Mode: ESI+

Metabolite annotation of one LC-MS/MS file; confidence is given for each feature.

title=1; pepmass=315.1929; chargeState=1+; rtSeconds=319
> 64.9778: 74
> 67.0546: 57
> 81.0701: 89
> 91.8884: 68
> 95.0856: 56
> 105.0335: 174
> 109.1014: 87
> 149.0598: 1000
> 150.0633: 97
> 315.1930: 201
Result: Composition C18H28NaO3+; not identified further. Another ion of the same compound would help confirm this.
Peak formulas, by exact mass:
- m/z 315.1930 C18H28NaO3+ precursor
- m/z 149.0598 C9H9O2+
- m/z 109.1014 C8H13+
- m/z 105.0335 C7H5O+
- m/z 95.0856 C7H11+
- m/z 81.0701 C6H9+
- m/z 67.0546 C5H7+

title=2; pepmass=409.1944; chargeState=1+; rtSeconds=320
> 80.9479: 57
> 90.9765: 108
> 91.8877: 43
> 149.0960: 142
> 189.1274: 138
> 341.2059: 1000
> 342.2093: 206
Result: No annotation.

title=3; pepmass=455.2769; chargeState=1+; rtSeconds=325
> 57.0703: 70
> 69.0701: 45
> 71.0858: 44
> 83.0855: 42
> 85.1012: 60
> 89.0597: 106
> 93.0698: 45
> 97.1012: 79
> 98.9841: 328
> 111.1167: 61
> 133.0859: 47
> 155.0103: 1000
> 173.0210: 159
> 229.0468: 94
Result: Composition C21H44O8P+; not identified further. Class: Glycerophospholipids.
Peak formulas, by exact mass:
- m/z 229.0468 C6H14O7P+
- m/z 173.0210 C3H10O6P+
- m/z 155.0103 C3H8O5P+
- m/z 133.0859 C6H13O3+
- m/z 111.1167 C8H15+
- m/z 98.9841 H4O4P+
- m/z 97.1012 C7H13+
- m/z 93.0698 C7H9+
- m/z 89.0597 C4H9O2+
- m/z 85.1012 C6H13+
- m/z 83.0855 C6H11+
- m/z 71.0858 C5H11+
- m/z 69.0701 C5H9+
- m/z 57.0703 C4H9+

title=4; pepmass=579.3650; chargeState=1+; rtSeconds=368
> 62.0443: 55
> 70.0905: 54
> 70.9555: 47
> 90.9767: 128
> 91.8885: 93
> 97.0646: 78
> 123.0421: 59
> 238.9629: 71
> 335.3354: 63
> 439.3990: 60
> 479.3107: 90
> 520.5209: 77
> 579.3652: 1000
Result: Unknown.

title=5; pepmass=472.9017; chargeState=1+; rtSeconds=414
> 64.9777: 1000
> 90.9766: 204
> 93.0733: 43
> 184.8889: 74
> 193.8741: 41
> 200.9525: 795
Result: No annotation.

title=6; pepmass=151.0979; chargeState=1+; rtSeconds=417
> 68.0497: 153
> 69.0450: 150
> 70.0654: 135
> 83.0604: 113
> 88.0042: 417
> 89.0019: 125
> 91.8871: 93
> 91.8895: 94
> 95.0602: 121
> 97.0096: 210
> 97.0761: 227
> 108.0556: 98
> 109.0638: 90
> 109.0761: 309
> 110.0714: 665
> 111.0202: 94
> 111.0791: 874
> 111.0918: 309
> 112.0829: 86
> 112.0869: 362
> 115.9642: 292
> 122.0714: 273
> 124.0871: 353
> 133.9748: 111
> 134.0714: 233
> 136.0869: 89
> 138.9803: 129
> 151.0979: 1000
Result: Composition C7H11N4+; not identified further.
Peak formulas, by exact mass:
- m/z 151.0979 C7H11N4+ precursor
- m/z 134.0714 C7H8N3+
- m/z 124.0871 C6H10N3+
- m/z 122.0714 C6H8N3+
- m/z 112.0869 C5H10N3+
- m/z 111.0918 C6H11N2+
- m/z 110.0714 C5H8N3+
- m/z 109.0761 C6H9N2+
- m/z 109.0638 C5H7N3+•
- m/z 108.0556 C5H6N3+
- m/z 97.0761 C5H9N2+
- m/z 95.0602 C5H7N2+
- m/z 83.0604 C4H7N2+
- m/z 70.0654 C4H8N+
- m/z 69.0450 C3H5N2+
- m/z 68.0497 C4H6N+
